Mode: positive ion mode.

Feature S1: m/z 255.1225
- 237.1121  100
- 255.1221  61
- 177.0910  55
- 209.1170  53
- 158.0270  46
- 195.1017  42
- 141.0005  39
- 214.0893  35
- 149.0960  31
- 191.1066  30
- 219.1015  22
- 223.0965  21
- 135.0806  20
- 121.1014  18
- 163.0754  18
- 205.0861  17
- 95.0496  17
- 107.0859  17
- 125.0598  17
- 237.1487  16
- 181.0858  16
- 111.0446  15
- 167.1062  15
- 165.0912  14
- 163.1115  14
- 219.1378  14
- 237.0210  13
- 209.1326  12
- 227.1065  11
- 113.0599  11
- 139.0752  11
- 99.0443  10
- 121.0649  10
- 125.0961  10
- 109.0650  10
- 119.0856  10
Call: Ion C13H19O5+, likely [M+H]+ of C13H18O5; structure open. Elutes at 5.1 min.
Assigned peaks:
- 255.1221 C13H19O5+ (precursor)
- 237.1121 C13H17O4+
- 223.0965 C12H15O4+
- 219.1015 C13H15O3+
- 209.1170 C12H17O3+
- 205.0861 C12H13O3+
- 195.1017 C11H15O3+
- 191.1066 C12H15O2+
- 181.0858 C10H13O3+
- 177.0910 C11H13O2+
- 167.1062 C10H15O2+
- 165.0912 C10H13O2+
- 163.1115 C11H15O+
- 163.0754 C10H11O2+
- 149.0960 C10H13O+
- 139.0752 C8H11O2+
- 135.0806 C9H11O+
- 125.0961 C8H13O+
- 125.0598 C7H9O2+
- 121.1014 C9H13+
- 121.0649 C8H9O+
- 119.0856 C9H11+
- 113.0599 C6H9O2+
- 111.0446 C6H7O2+
- 109.0650 C7H9O+
- 107.0859 C8H11+
- 99.0443 C5H7O2+
- 95.0496 C6H7O+

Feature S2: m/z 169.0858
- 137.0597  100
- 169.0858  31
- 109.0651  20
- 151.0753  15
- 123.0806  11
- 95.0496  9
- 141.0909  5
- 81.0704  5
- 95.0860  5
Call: Level 3: related to the [M+H-H2O]+ ion of Vanylglycol, COc1cc(C(O)CO)ccc1O, with +H2 (+2.0157 Da). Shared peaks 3, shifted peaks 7. Ion formula C9H13O3+. Suggests two more hydrogens (a reduced form). The scaffold is a hypothesis. Elutes at 5.1 min.
Assigned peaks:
- 169.0858 C9H13O3+ (precursor)
- 151.0753 C9H11O2+
- 137.0597 C8H9O2+
- 123.0806 C8H11O+
- 109.0651 C7H9O+
- 95.0496 C6H7O+
- 81.0704 C6H9+

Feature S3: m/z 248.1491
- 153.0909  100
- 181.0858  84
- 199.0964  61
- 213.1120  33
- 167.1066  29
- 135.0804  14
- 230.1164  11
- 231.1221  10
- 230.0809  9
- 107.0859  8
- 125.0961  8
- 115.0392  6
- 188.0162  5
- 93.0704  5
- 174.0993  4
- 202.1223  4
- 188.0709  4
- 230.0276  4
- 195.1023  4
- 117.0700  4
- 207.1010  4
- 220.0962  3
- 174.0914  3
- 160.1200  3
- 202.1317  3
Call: Ion C11H22NO5+, likely [M+NH4]+ of C11H18O5; structure open. Elutes at 5.1 min.
Assigned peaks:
- 213.1120 C11H17O4+
- 199.0964 C10H15O4+
- 181.0858 C10H13O3+
- 167.1066 C10H15O2+
- 153.0909 C9H13O2+
- 135.0804 C9H11O+
- 125.0961 C8H13O+
- 115.0392 C5H7O3+
- 107.0859 C8H11+
- 93.0704 C7H9+

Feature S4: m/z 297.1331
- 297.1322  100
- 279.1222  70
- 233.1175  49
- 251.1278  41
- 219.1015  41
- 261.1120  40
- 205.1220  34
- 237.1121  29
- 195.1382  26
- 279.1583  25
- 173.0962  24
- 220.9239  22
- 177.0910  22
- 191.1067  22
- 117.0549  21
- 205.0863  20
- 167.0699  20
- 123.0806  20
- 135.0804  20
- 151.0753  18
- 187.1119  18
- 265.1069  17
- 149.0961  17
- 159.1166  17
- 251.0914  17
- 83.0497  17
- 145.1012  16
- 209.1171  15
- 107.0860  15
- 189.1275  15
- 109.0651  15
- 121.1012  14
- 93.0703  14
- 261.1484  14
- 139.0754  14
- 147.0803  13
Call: Ion C15H21O6+, likely [M+H]+ of C15H20O6; structure open. Elutes at 5.2 min.
Assigned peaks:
- 297.1322 C15H21O6+ (precursor)
- 279.1222 C15H19O5+
- 265.1069 C14H17O5+
- 261.1120 C15H17O4+
- 251.1278 C14H19O4+
- 251.0914 C13H15O5+
- 237.1121 C13H17O4+
- 233.1175 C14H17O3+
- 219.1015 C13H15O3+
- 209.1171 C12H17O3+
- 205.1220 C13H17O2+
- 205.0863 C12H13O3+
- 195.1382 C12H19O2+
- 191.1067 C12H15O2+
- 189.1275 C13H17O+
- 187.1119 C13H15O+
- 177.0910 C11H13O2+
- 173.0962 C12H13O+
- 167.0699 C9H11O3+
- 159.1166 C12H15+
- 151.0753 C9H11O2+
- 149.0961 C10H13O+
- 147.0803 C10H11O+
- 145.1012 C11H13+
- 139.0754 C8H11O2+
- 135.0804 C9H11O+
- 123.0806 C8H11O+
- 121.1012 C9H13+
- 117.0549 C5H9O3+
- 109.0651 C7H9O+
- 107.0860 C8H11+
- 93.0703 C7H9+
- 83.0497 C5H7O+

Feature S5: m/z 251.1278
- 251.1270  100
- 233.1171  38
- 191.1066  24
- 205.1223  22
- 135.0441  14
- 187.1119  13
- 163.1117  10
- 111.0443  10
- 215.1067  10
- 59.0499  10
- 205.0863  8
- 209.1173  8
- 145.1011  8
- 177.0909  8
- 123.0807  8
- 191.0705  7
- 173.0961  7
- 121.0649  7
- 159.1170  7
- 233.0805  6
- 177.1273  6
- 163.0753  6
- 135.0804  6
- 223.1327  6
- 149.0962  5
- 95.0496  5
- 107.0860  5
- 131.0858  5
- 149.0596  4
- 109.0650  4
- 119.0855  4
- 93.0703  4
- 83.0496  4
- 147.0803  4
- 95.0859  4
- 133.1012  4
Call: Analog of Terrecyclic Acid (C=C1C(=O)CC2C3CCC(C(=O)O)C12CC3(C)C); mass difference +1.9793, +O -CH2. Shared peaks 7, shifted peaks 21. So [M+H]+ of C14H18O4. The link is tentative. Possibly an in-source product of S4. Elutes at 5.2 min.
Assigned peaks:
- 251.1270 C14H19O4+ (precursor)
- 233.1171 C14H17O3+
- 223.1327 C13H19O3+
- 215.1067 C14H15O2+
- 209.1173 C12H17O3+
- 205.1223 C13H17O2+
- 191.1066 C12H15O2+
- 187.1119 C13H15O+
- 177.1273 C12H17O+
- 177.0909 C11H13O2+
- 173.0961 C12H13O+
- 163.1117 C11H15O+
- 163.0753 C10H11O2+
- 159.1170 C12H15+
- 149.0962 C10H13O+
- 149.0596 C9H9O2+
- 147.0803 C10H11O+
- 145.1011 C11H13+
- 135.0804 C9H11O+
- 135.0441 C8H7O2+
- 133.1012 C10H13+
- 131.0858 C10H11+
- 123.0807 C8H11O+
- 121.0649 C8H9O+
- 119.0855 C9H11+
- 111.0443 C6H7O2+
- 109.0650 C7H9O+
- 107.0860 C8H11+
- 95.0859 C7H11+
- 95.0496 C6H7O+
- 93.0703 C7H9+

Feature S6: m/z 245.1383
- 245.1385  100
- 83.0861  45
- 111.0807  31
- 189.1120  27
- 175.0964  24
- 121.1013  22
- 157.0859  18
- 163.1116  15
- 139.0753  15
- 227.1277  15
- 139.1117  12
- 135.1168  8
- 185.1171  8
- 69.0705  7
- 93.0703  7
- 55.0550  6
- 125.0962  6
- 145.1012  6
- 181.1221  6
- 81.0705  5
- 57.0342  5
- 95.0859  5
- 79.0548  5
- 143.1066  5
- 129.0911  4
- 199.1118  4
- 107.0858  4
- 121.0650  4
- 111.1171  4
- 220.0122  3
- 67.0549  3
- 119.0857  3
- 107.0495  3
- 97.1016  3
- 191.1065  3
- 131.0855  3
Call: Ion C12H21O5+, likely [M+H]+ of C12H20O5; structure open. Elutes at 5.2 min.
Assigned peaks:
- 245.1385 C12H21O5+ (precursor)
- 227.1277 C12H19O4+
- 191.1065 C12H15O2+
- 189.1120 C9H17O4+
- 185.1171 C10H17O3+
- 181.1221 C11H17O2+
- 175.0964 C8H15O4+
- 163.1116 C11H15O+
- 157.0859 C8H13O3+
- 145.1012 C11H13+
- 143.1066 C8H15O2+
- 139.1117 C9H15O+
- 139.0753 C8H11O2+
- 135.1168 C10H15+
- 131.0855 C10H11+
- 129.0911 C7H13O2+
- 125.0962 C8H13O+
- 121.1013 C9H13+
- 121.0650 C8H9O+
- 119.0857 C9H11+
- 111.1171 C8H15+
- 111.0807 C7H11O+
- 107.0858 C8H11+
- 107.0495 C7H7O+
- 97.1016 C7H13+
- 95.0859 C7H11+
- 93.0703 C7H9+
- 83.0861 C6H11+
- 81.0705 C6H9+
- 79.0548 C6H7+
- 69.0705 C5H9+
- 67.0549 C5H7+
- 57.0342 C3H5O+
- 55.0550 C4H7+

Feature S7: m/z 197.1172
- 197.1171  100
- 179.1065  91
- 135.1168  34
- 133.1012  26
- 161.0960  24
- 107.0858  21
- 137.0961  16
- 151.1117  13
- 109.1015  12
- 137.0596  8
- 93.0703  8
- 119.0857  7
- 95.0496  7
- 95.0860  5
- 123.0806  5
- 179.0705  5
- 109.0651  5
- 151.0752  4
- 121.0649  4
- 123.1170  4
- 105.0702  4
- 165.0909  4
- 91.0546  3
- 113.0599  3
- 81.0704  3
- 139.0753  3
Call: Neutral formula C11H16O3 ([M+H]+); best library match Loliolide, SMILES CC1(C)CC(O)CC2(C)OC(=O)C=C12. Elutes at 5.2 min.
Assigned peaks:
- 197.1171 C11H17O3+ (precursor)
- 179.1065 C11H15O2+
- 161.0960 C11H13O+
- 151.1117 C10H15O+
- 151.0752 C9H11O2+
- 137.0961 C9H13O+
- 137.0596 C8H9O2+
- 135.1168 C10H15+
- 133.1012 C10H13+
- 123.1170 C9H15+
- 123.0806 C8H11O+
- 121.0649 C8H9O+
- 119.0857 C9H11+
- 113.0599 C6H9O2+
- 109.1015 C8H13+
- 109.0651 C7H9O+
- 107.0858 C8H11+
- 105.0702 C8H9+
- 95.0860 C7H11+
- 95.0496 C6H7O+
- 93.0703 C7H9+
- 91.0546 C7H7+
- 81.0704 C6H9+

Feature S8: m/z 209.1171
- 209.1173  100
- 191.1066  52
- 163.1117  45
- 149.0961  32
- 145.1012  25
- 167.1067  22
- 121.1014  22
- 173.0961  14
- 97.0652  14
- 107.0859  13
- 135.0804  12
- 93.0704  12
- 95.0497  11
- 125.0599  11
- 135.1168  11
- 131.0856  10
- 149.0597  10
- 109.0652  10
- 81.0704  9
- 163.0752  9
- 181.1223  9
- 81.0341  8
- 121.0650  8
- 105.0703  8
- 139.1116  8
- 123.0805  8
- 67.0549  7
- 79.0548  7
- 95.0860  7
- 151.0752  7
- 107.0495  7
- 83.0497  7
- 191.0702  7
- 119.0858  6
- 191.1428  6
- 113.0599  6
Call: Composition C12H17O3+; not identified further. Elutes at 5.2 min.
Assigned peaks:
- 209.1173 C12H17O3+ (precursor)
- 191.1066 C12H15O2+
- 181.1223 C11H17O2+
- 173.0961 C12H13O+
- 167.1067 C10H15O2+
- 163.1117 C11H15O+
- 163.0752 C10H11O2+
- 151.0752 C9H11O2+
- 149.0961 C10H13O+
- 149.0597 C9H9O2+
- 145.1012 C11H13+
- 139.1116 C9H15O+
- 135.1168 C10H15+
- 135.0804 C9H11O+
- 131.0856 C10H11+
- 125.0599 C7H9O2+
- 123.0805 C8H11O+
- 121.1014 C9H13+
- 121.0650 C8H9O+
- 119.0858 C9H11+
- 113.0599 C6H9O2+
- 109.0652 C7H9O+
- 107.0859 C8H11+
- 107.0495 C7H7O+
- 105.0703 C8H9+
- 97.0652 C6H9O+
- 95.0860 C7H11+
- 95.0497 C6H7O+
- 93.0704 C7H9+
- 83.0497 C5H7O+
- 81.0704 C6H9+
- 81.0341 C5H5O+
- 79.0548 C6H7+
- 67.0549 C5H7+

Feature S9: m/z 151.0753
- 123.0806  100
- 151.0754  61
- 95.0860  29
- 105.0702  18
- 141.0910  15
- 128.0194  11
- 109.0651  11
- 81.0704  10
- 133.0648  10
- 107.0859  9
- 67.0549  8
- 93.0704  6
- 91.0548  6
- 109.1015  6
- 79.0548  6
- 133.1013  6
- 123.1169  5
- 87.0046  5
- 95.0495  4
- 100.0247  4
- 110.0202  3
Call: Composition C9H11O2+; not identified further. Elutes at 5.2 min.
Assigned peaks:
- 151.0754 C9H11O2+ (precursor)
- 133.0648 C9H9O+
- 123.0806 C8H11O+
- 109.0651 C7H9O+
- 107.0859 C8H11+
- 105.0702 C8H9+
- 95.0860 C7H11+
- 95.0495 C6H7O+
- 93.0704 C7H9+
- 91.0548 C7H7+
- 81.0704 C6H9+
- 79.0548 C6H7+
- 67.0549 C5H7+

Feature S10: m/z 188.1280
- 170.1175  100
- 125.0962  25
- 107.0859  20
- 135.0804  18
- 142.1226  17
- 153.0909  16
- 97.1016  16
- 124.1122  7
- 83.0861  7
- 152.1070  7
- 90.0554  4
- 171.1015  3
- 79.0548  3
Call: Ion C9H18NO3+, likely [M+H]+ of C9H17NO3; structure open. Elutes at 5.2 min.
Assigned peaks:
- 170.1175 C9H16NO2+
- 153.0909 C9H13O2+
- 152.1070 C9H14NO+
- 142.1226 C8H16NO+
- 135.0804 C9H11O+
- 125.0962 C8H13O+
- 124.1122 C8H14N+
- 107.0859 C8H11+
- 97.1016 C7H13+
- 83.0861 C6H11+
Possible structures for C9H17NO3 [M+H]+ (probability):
- 9-amino-9-oxononanoic acid, NC(=O)CCCCCCCC(=O)O (0.35)
- 8-amino-7-oxononanoic acid, CC(N)C(=O)CCCCCC(=O)O (0.07)
- 8-amino-2-methyl-8-oxooctanoic acid, CC(CCCCCC(N)=O)C(=O)O (0.05)
- not listed (0.53)

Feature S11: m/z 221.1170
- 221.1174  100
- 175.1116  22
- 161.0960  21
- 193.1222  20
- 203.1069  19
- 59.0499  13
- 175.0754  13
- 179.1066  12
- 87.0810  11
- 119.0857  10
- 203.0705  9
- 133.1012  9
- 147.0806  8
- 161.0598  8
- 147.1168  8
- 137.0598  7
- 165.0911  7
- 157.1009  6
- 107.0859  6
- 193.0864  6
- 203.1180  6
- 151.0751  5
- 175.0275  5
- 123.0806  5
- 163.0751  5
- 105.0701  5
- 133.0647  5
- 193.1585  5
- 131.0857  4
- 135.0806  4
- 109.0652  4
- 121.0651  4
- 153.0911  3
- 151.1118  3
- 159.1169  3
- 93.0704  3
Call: Composition C13H17O3+; not identified further. Elutes at 5.2 min.
Assigned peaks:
- 221.1174 C13H17O3+ (precursor)
- 203.1069 C13H15O2+
- 193.1222 C12H17O2+
- 193.0864 C11H13O3+
- 179.1066 C11H15O2+
- 175.1116 C12H15O+
- 175.0754 C11H11O2+
- 165.0911 C10H13O2+
- 163.0751 C10H11O2+
- 161.0960 C11H13O+
- 161.0598 C10H9O2+
- 159.1169 C12H15+
- 157.1009 C12H13+
- 153.0911 C9H13O2+
- 151.1118 C10H15O+
- 151.0751 C9H11O2+
- 147.1168 C11H15+
- 147.0806 C10H11O+
- 137.0598 C8H9O2+
- 135.0806 C9H11O+
- 133.1012 C10H13+
- 133.0647 C9H9O+
- 131.0857 C10H11+
- 123.0806 C8H11O+
- 121.0651 C8H9O+
- 119.0857 C9H11+
- 109.0652 C7H9O+
- 107.0859 C8H11+
- 105.0701 C8H9+
- 93.0704 C7H9+
- 87.0810 C5H11O+
- 59.0499 C3H7O+

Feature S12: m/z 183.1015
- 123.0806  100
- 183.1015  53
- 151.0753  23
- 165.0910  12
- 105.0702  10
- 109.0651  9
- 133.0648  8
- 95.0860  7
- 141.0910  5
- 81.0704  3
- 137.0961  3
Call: Composition C10H15O3+; not identified further. Elutes at 5.3 min.
Assigned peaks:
- 183.1015 C10H15O3+ (precursor)
- 165.0910 C10H13O2+
- 151.0753 C9H11O2+
- 141.0910 C8H13O2+
- 133.0648 C9H9O+
- 123.0806 C8H11O+
- 109.0651 C7H9O+
- 105.0702 C8H9+
- 95.0860 C7H11+

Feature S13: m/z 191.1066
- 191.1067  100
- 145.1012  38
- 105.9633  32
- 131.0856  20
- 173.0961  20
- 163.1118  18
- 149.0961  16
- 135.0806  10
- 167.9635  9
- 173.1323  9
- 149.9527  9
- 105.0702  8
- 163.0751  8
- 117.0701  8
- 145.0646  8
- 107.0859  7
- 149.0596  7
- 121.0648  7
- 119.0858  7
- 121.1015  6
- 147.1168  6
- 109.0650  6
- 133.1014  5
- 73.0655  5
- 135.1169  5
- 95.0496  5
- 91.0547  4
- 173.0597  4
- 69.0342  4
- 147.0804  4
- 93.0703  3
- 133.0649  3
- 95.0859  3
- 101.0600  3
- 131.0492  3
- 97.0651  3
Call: Composition C12H15O2+; not identified further. Elutes at 5.3 min.
Assigned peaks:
- 191.1067 C12H15O2+ (precursor)
- 173.0961 C12H13O+
- 163.1118 C11H15O+
- 163.0751 C10H11O2+
- 149.0961 C10H13O+
- 149.0596 C9H9O2+
- 147.1168 C11H15+
- 147.0804 C10H11O+
- 145.1012 C11H13+
- 145.0646 C10H9O+
- 135.1169 C10H15+
- 135.0806 C9H11O+
- 133.1014 C10H13+
- 133.0649 C9H9O+
- 131.0856 C10H11+
- 131.0492 C9H7O+
- 121.1015 C9H13+
- 121.0648 C8H9O+
- 119.0858 C9H11+
- 117.0701 C9H9+
- 109.0650 C7H9O+
- 107.0859 C8H11+
- 105.0702 C8H9+
- 101.0600 C5H9O2+
- 97.0651 C6H9O+
- 95.0859 C7H11+
- 95.0496 C6H7O+
- 93.0703 C7H9+
- 91.0547 C7H7+
- 73.0655 C4H9O+
- 69.0342 C4H5O+

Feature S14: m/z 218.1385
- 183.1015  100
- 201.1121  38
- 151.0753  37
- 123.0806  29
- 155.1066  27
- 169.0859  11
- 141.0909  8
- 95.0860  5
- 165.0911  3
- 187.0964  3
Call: Composition C10H20NO4+; not identified further. Elutes at 5.3 min.
Assigned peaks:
- 201.1121 C10H17O4+
- 183.1015 C10H15O3+
- 169.0859 C9H13O3+
- 155.1066 C9H15O2+
- 151.0753 C9H11O2+
- 141.0909 C8H13O2+
- 123.0806 C8H11O+
- 95.0860 C7H11+

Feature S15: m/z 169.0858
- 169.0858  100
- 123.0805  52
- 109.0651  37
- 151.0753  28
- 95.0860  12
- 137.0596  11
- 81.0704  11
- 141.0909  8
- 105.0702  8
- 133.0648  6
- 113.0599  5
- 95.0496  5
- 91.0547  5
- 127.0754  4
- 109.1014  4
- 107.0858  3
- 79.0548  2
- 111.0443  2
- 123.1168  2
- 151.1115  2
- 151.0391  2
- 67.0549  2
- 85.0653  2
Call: Composition C9H13O3+; not identified further. Elutes at 5.3 min.
Assigned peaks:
- 169.0858 C9H13O3+ (precursor)
- 151.0753 C9H11O2+
- 141.0909 C8H13O2+
- 137.0596 C8H9O2+
- 133.0648 C9H9O+
- 127.0754 C7H11O2+
- 123.0805 C8H11O+
- 113.0599 C6H9O2+
- 111.0443 C6H7O2+
- 109.0651 C7H9O+
- 107.0858 C8H11+
- 105.0702 C8H9+
- 95.0860 C7H11+
- 95.0496 C6H7O+
- 91.0547 C7H7+
- 81.0704 C6H9+
- 79.0548 C6H7+
Possible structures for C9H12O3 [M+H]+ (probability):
- 3-methyl-2-(3-oxobutyl)-2H-furan-5-one, CC(=O)CCC1OC(=O)C=C1C (0.05)
- Epoxyoxophorone, CC1(C)CC(=O)C2OC2(C)C1=O (0.04)
- 2-(3-oxobutyl)cyclopentane-1,3-dione, CC(=O)CCC1C(=O)CCC1=O (0.03)
- CC(=O)CCC1=C(C)COC1=O (in silico) (0.03)
- not listed (0.85)

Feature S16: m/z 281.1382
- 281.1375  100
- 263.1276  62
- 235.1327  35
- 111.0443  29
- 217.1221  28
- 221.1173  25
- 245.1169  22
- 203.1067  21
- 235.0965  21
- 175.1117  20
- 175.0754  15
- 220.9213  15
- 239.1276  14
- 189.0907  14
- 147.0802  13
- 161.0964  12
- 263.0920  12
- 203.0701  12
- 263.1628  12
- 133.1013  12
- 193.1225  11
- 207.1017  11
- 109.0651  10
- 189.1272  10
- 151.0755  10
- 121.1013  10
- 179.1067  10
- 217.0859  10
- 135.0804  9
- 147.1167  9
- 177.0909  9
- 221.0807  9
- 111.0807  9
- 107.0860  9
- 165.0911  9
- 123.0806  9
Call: Ion C15H21O5+, likely [M+H]+ of C15H20O5; structure open. Elutes at 5.3 min.
Assigned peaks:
- 281.1375 C15H21O5+ (precursor)
- 263.1276 C15H19O4+
- 245.1169 C15H17O3+
- 239.1276 C13H19O4+
- 235.1327 C14H19O3+
- 235.0965 C13H15O4+
- 221.1173 C13H17O3+
- 221.0807 C12H13O4+
- 217.1221 C14H17O2+
- 217.0859 C13H13O3+
- 207.1017 C12H15O3+
- 203.1067 C13H15O2+
- 203.0701 C12H11O3+
- 193.1225 C12H17O2+
- 189.1272 C13H17O+
- 189.0907 C12H13O2+
- 179.1067 C11H15O2+
- 177.0909 C11H13O2+
- 175.1117 C12H15O+
- 175.0754 C11H11O2+
- 165.0911 C10H13O2+
- 161.0964 C11H13O+
- 151.0755 C9H11O2+
- 147.1167 C11H15+
- 147.0802 C10H11O+
- 135.0804 C9H11O+
- 133.1013 C10H13+
- 123.0806 C8H11O+
- 121.1013 C9H13+
- 111.0807 C7H11O+
- 111.0443 C6H7O2+
- 109.0651 C7H9O+
- 107.0860 C8H11+

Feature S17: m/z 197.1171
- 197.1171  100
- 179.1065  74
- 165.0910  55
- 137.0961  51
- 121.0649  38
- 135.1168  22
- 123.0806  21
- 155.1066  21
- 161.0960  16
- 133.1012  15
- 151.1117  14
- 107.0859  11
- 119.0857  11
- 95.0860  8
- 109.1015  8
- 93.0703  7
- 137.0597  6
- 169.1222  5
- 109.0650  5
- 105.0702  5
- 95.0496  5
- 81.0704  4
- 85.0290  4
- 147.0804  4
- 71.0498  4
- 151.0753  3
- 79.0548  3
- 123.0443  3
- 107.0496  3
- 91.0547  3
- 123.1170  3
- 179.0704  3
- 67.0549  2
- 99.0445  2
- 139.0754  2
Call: Composition C11H17O3+; not identified further. Elutes at 5.3 min.
Assigned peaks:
- 197.1171 C11H17O3+ (precursor)
- 179.1065 C11H15O2+
- 169.1222 C10H17O2+
- 165.0910 C10H13O2+
- 161.0960 C11H13O+
- 155.1066 C9H15O2+
- 151.1117 C10H15O+
- 151.0753 C9H11O2+
- 147.0804 C10H11O+
- 137.0961 C9H13O+
- 137.0597 C8H9O2+
- 135.1168 C10H15+
- 133.1012 C10H13+
- 123.0806 C8H11O+
- 123.0443 C7H7O2+
- 121.0649 C8H9O+
- 119.0857 C9H11+
- 109.1015 C8H13+
- 109.0650 C7H9O+
- 107.0859 C8H11+
- 105.0702 C8H9+
- 95.0860 C7H11+
- 95.0496 C6H7O+
- 93.0703 C7H9+
- 85.0290 C4H5O2+
- 81.0704 C6H9+
- 79.0548 C6H7+
- 71.0498 C4H7O+

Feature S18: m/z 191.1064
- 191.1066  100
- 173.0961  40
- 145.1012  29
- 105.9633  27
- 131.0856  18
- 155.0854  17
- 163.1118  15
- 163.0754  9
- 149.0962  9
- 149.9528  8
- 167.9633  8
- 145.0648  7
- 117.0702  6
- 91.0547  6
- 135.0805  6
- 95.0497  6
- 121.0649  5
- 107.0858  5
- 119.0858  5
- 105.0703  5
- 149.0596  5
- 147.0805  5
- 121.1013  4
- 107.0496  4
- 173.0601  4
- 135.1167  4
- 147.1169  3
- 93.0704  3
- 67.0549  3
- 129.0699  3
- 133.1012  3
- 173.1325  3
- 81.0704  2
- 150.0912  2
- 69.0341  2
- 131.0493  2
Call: Composition C12H15O2+; not identified further. Elutes at 5.4 min.
Assigned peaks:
- 191.1066 C12H15O2+ (precursor)
- 173.0961 C12H13O+
- 163.1118 C11H15O+
- 163.0754 C10H11O2+
- 155.0854 C12H11+
- 149.0962 C10H13O+
- 149.0596 C9H9O2+
- 147.1169 C11H15+
- 147.0805 C10H11O+
- 145.1012 C11H13+
- 145.0648 C10H9O+
- 135.1167 C10H15+
- 135.0805 C9H11O+
- 133.1012 C10H13+
- 131.0856 C10H11+
- 131.0493 C9H7O+
- 129.0699 C10H9+
- 121.1013 C9H13+
- 121.0649 C8H9O+
- 119.0858 C9H11+
- 117.0702 C9H9+
- 107.0858 C8H11+
- 107.0496 C7H7O+
- 105.0703 C8H9+
- 95.0497 C6H7O+
- 93.0704 C7H9+
- 91.0547 C7H7+
- 81.0704 C6H9+
- 69.0341 C4H5O+
- 67.0549 C5H7+

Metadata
Study organism: Synechococcus and Environmental
Mass spectrometer: Q-Exactive HF
Preparation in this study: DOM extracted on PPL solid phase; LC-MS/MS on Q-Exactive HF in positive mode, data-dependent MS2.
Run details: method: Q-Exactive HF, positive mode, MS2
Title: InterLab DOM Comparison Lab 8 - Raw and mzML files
Keywords: InterLab DOM Samples
